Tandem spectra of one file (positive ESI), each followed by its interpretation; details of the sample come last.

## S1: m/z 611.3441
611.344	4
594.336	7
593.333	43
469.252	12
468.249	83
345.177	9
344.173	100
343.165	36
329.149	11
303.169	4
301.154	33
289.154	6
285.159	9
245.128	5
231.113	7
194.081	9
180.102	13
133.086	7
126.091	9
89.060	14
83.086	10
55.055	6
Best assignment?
Ion C33H47N4O7+, likely [M+H]+ of C33H46N4O7; structure open. Likely class: Tetrapyrroles and derivatives. Retention 3.9 min.
Peak formulas, by exact mass: m/z 611.344 precursor; m/z 593.333 C33H45N4O6+ (loss of H2O); m/z 468.249 C26H34N3O5+ (loss of C7H13NO2); m/z 344.173 C19H24N2O4+•; m/z 343.165 C19H23N2O4+; m/z 329.149 C18H21N2O4+; m/z 303.169 C17H23N2O3+; m/z 301.154 C17H21N2O3+; m/z 289.154 C16H21N2O3+; m/z 285.159 C17H21N2O2+; m/z 245.128 C14H17N2O2+; m/z 231.113 C13H15N2O2+; m/z 194.081 C10H12NO3+; m/z 180.102 C10H14NO2+; m/z 126.091 C7H12NO+; m/z 83.086 C6H11+; m/z 55.055 C4H7+

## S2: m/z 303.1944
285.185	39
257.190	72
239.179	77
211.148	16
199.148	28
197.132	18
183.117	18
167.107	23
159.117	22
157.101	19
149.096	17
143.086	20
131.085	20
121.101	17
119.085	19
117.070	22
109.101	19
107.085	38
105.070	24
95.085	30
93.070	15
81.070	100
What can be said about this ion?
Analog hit: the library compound | C=C1CCC2C(C)(C(=O)O)CCCC2(C)C1CCC(=CCO)CO | [M+H-H2O]+ | delta -16.0313 | -CH4. That gives C19H27O3+. Treat the relationship as a lead only. Retention 4.1 min.
Peak formulas, by exact mass: m/z 285.185 C19H25O2+ (loss of H2O); m/z 257.190 C18H25O+ (loss of CH2O2); m/z 239.179 C18H23+ (loss of CH2O2 + H2O); m/z 199.148 C15H19+ (loss of C4H8O3); m/z 197.132 C15H17+ (loss of C4H10O3); m/z 183.117 C14H15+ (loss of C5H12O3); m/z 159.117 C12H15+ (loss of C7H12O3); m/z 157.101 C12H13+ (loss of C7H14O3); m/z 149.096 C10H13O+ (loss of C9H14O2); m/z 143.086 C11H11+ (loss of C8H16O3); m/z 131.085 C10H11+ (loss of C9H16O3); m/z 121.101 C9H13+ (loss of C10H14O3); m/z 119.085 C9H11+ (loss of C10H16O3); m/z 117.070 C9H9+ (loss of C10H18O3); m/z 109.101 C8H13+ (loss of C11H14O3); m/z 107.085 C8H11+ (loss of C11H16O3); m/z 105.070 C8H9+ (loss of C11H18O3); m/z 95.085 C7H11+; m/z 93.070 C7H9+; m/z 81.070 C6H9+

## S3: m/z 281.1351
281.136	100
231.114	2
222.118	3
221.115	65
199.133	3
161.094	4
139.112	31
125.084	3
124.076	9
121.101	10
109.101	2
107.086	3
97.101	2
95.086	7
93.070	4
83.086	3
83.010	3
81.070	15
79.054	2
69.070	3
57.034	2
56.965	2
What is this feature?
Ion C13H22NaO5+, likely [M+Na]+ of C13H22O5; structure open. This ion alone may not settle the call. Retention 4.2 min.
Peak formulas, by exact mass: m/z 281.136 precursor; m/z 221.115 C11H18NaO3+ (loss of C2H4O2); m/z 199.133 C11H19O3+ (loss of C2H3NaO2); m/z 161.094 C9H14NaO+ (loss of C4H8O4); m/z 139.112 C9H15O+ (loss of C4H7NaO4); m/z 121.101 C9H13+ (loss of C4H9NaO5); m/z 107.086 C8H11+ (loss of C5H11NaO5); m/z 95.086 C7H11+ (loss of C6H11NaO5); m/z 93.070 C7H9+ (loss of C6H13NaO5); m/z 83.086 C6H11+ (loss of C7H11NaO5); m/z 83.010 C2H4NaO2+ (loss of C11H18O3); m/z 81.070 C6H9+; m/z 69.070 C5H9+

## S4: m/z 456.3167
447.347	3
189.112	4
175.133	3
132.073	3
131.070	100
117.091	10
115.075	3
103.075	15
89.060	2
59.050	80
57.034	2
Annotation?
Ion C21H46NO9+, likely [M+NH4]+ of C21H42O9; structure open. Likely class: Organooxygen compounds. Retention 4.2 min.
Chance of each structure for C21H42O9 [M+NH4]+: CC(O)COC(C)COC(C)COC(C)COC(C)COC(C)COC(C)C(=O)O (in silico) (15%); CC(O)COC(C)COC(C)COC(C)COC(C)COC(C)COCCC(=O)O (5%); not listed (80%)
Peak formulas, by exact mass: m/z 131.070 C6H11O3+; m/z 117.091 C6H13O2+; m/z 103.075 C5H11O2+; m/z 59.050 C3H7O+

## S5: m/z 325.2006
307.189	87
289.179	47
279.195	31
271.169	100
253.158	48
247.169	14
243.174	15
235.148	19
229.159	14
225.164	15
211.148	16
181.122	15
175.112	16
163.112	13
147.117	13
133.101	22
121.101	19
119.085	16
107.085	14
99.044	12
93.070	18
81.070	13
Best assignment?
Ion C18H29O5+, likely [M+H]+ of C18H28O5; structure open. Retention 4.3 min.
Peak formulas, by exact mass: m/z 307.189 C18H27O4+ (loss of H2O); m/z 289.179 C18H25O3+ (loss of 2 H2O); m/z 279.195 C17H27O3+ (loss of CH2O2); m/z 271.169 C18H23O2+ (loss of 3 H2O); m/z 253.158 C18H21O+ (loss of H8O4); m/z 247.169 C16H23O2+ (loss of C2H6O3); m/z 243.174 C17H23O+ (loss of CH6O4); m/z 235.148 C18H19+ (loss of H10O5); m/z 229.159 C16H21O+ (loss of C2H8O4); m/z 225.164 C17H21+ (loss of CH8O5); m/z 211.148 C16H19+ (loss of C2H10O5); m/z 181.122 C11H17O2+ (loss of C7H12O3); m/z 175.112 C12H15O+ (loss of C6H14O4); m/z 163.112 C11H15O+ (loss of C7H14O4); m/z 147.117 C11H15+ (loss of C7H14O5); m/z 121.101 C9H13+; m/z 119.085 C9H11+; m/z 107.085 C8H11+; m/z 99.044 C5H7O2+; m/z 93.070 C7H9+; m/z 81.070 C6H9+

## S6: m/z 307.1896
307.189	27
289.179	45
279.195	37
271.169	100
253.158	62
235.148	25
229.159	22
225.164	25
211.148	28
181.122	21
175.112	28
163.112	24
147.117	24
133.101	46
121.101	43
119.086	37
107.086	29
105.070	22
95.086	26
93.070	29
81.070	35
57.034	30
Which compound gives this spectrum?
Composition C18H27O4+; not identified further. Co-elutes with S5, which gives this ion as a fragment: possibly formed in the source. Retention 4.3 min.
Peak formulas, by exact mass: m/z 307.189 precursor; m/z 289.179 C18H25O3+ (loss of H2O); m/z 279.195 C17H27O3+ (loss of CO); m/z 271.169 C18H23O2+ (loss of 2 H2O); m/z 253.158 C18H21O+ (loss of 3 H2O); m/z 235.148 C18H19+ (loss of H8O4); m/z 229.159 C16H21O+ (loss of C2H6O3); m/z 225.164 C17H21+ (loss of CH6O4); m/z 211.148 C16H19+ (loss of C2H8O4); m/z 181.122 C11H17O2+ (loss of C7H10O2); m/z 175.112 C12H15O+ (loss of C6H12O3); m/z 163.112 C11H15O+ (loss of C7H12O3); m/z 147.117 C11H15+ (loss of C7H12O4); m/z 121.101 C9H13+ (loss of C9H14O4); m/z 119.086 C9H11+ (loss of C9H16O4); m/z 107.086 C8H11+; m/z 105.070 C8H9+; m/z 95.086 C7H11+; m/z 93.070 C7H9+; m/z 81.070 C6H9+; m/z 57.034 C3H5O+

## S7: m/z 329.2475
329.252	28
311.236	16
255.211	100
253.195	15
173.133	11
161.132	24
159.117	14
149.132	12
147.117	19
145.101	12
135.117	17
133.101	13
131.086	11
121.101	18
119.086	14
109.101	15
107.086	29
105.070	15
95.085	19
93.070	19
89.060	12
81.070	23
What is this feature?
Composition C22H33O2+; not identified further. Likely class: Steroids and steroid derivatives. Retention 4.3 min.
Peak formulas, by exact mass: m/z 311.236 C22H31O+ (loss of H2O); m/z 255.211 C19H27+ (loss of C3H6O2); m/z 253.195 C19H25+ (loss of C3H8O2); m/z 173.133 C13H17+ (loss of C9H16O2); m/z 161.132 C12H17+ (loss of C10H16O2); m/z 159.117 C12H15+ (loss of C10H18O2); m/z 149.132 C11H17+ (loss of C11H16O2); m/z 147.117 C11H15+ (loss of C11H18O2); m/z 145.101 C11H13+ (loss of C11H20O2); m/z 135.117 C10H15+ (loss of C12H18O2); m/z 131.086 C10H11+ (loss of C12H22O2); m/z 121.101 C9H13+; m/z 119.086 C9H11+; m/z 109.101 C8H13+; m/z 107.086 C8H11+; m/z 105.070 C8H9+; m/z 95.085 C7H11+; m/z 93.070 C7H9+; m/z 81.070 C6H9+

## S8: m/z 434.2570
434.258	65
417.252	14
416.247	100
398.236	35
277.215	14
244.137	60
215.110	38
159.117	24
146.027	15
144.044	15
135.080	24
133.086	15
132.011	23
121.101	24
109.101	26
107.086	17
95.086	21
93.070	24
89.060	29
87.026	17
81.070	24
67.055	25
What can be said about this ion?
Ion C21H40NO6S+, likely [M+H]+ of C21H39NO6S; structure open. Retention 4.3 min.
Peak formulas, by exact mass: m/z 434.258 precursor; m/z 416.247 C21H38NO5S+ (loss of H2O); m/z 398.236 C21H36NO4S+ (loss of 2 H2O); m/z 277.215 C18H29O2+ (loss of C3H11NO4S); m/z 244.137 C12H22NO2S+ (loss of C9H18O4); m/z 215.110 C11H19O2S+; m/z 159.117 C12H15+; m/z 146.027 C5H8NO2S+; m/z 144.044 C9H6NO+; m/z 135.080 C9H11O+; m/z 132.011 C4H6NO2S+; m/z 121.101 C9H13+; m/z 109.101 C8H13+; m/z 107.086 C8H11+; m/z 95.086 C7H11+; m/z 93.070 C7H9+; m/z 87.026 C4H7S+; m/z 81.070 C6H9+; m/z 67.055 C5H7+

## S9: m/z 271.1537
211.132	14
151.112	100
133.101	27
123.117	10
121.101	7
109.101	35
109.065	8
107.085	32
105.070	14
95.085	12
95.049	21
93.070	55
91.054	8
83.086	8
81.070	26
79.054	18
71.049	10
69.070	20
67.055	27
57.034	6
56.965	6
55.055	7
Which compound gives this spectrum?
Ion C14H23O5+, likely [M+H]+ of C14H22O5; structure open. Retention 4.4 min.
Peak formulas, by exact mass: m/z 211.132 C12H19O3+ (loss of C2H4O2); m/z 151.112 C10H15O+ (loss of C4H8O4); m/z 123.117 C9H15+ (loss of C5H8O5); m/z 121.101 C9H13+ (loss of C5H10O5); m/z 109.101 C8H13+ (loss of C6H10O5); m/z 109.065 C7H9O+ (loss of C7H14O4); m/z 107.085 C8H11+ (loss of C6H12O5); m/z 105.070 C8H9+ (loss of C6H14O5); m/z 95.085 C7H11+ (loss of C7H12O5); m/z 95.049 C6H7O+ (loss of C8H16O4); m/z 93.070 C7H9+ (loss of C7H14O5); m/z 91.054 C7H7+ (loss of C7H16O5); m/z 83.086 C6H11+ (loss of C8H12O5); m/z 81.070 C6H9+ (loss of C8H14O5); m/z 79.054 C6H7+ (loss of C8H16O5); m/z 71.049 C4H7O+; m/z 69.070 C5H9+; m/z 67.055 C5H7+; m/z 57.034 C3H5O+; m/z 55.055 C4H7+

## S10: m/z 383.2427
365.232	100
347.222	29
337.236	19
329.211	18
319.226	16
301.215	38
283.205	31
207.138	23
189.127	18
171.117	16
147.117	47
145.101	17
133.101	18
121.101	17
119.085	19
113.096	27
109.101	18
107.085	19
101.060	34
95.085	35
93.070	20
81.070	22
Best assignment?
Composition C21H35O6+; not identified further. Retention 4.5 min.
Peak formulas, by exact mass: m/z 365.232 C21H33O5+ (loss of H2O); m/z 347.222 C21H31O4+ (loss of 2 H2O); m/z 337.236 C20H33O4+ (loss of CH2O2); m/z 329.211 C21H29O3+ (loss of 3 H2O); m/z 319.226 C20H31O3+ (loss of CH2O2 + H2O); m/z 301.215 C20H29O2+ (loss of CH6O4); m/z 283.205 C20H27O+ (loss of CH8O5); m/z 207.138 C13H19O2+ (loss of C8H16O4); m/z 189.127 C13H17O+ (loss of C8H18O5); m/z 171.117 C13H15+; m/z 147.117 C11H15+; m/z 145.101 C11H13+; m/z 121.101 C9H13+; m/z 119.085 C9H11+; m/z 113.096 C7H13O+; m/z 109.101 C8H13+; m/z 107.085 C8H11+; m/z 101.060 C5H9O2+; m/z 95.085 C7H11+; m/z 93.070 C7H9+; m/z 81.070 C6H9+

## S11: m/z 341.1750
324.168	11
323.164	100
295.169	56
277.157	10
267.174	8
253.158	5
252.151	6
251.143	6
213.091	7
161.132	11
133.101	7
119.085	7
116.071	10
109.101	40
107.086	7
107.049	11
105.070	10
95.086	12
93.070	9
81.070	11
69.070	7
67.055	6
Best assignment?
Ion C21H25O4+, likely [M+H]+ of C21H24O4; structure open. Retention 4.7 min.
Peak formulas, by exact mass: m/z 323.164 C21H23O3+ (loss of H2O); m/z 295.169 C20H23O2+ (loss of CH2O2); m/z 277.157 C20H21O+ (loss of CH2O2 + H2O); m/z 267.174 C19H23O+ (loss of C2H2O3); m/z 253.158 C18H21O+ (loss of C3H4O3); m/z 251.143 C18H19O+ (loss of C3H6O3); m/z 213.091 C14H13O2+ (loss of C7H12O2); m/z 161.132 C12H17+ (loss of C9H8O4); m/z 119.085 C9H11+; m/z 109.101 C8H13+; m/z 107.086 C8H11+; m/z 107.049 C7H7O+; m/z 105.070 C8H9+; m/z 95.086 C7H11+; m/z 93.070 C7H9+; m/z 81.070 C6H9+; m/z 69.070 C5H9+; m/z 67.055 C5H7+

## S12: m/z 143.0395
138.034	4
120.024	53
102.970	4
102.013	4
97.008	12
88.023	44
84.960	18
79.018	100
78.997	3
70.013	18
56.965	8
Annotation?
Unknown. Retention 4.7 min.

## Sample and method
Organism or sample type: Homo sapiens
Mass spectrometer: Q Exactive
Study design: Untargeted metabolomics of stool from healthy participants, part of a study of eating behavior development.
Clinical group: healthy
Material: stool
Method: C18 RP-UHPLC, Q Exactive, positive mode
Extract: ethanol-water (9:1)
Data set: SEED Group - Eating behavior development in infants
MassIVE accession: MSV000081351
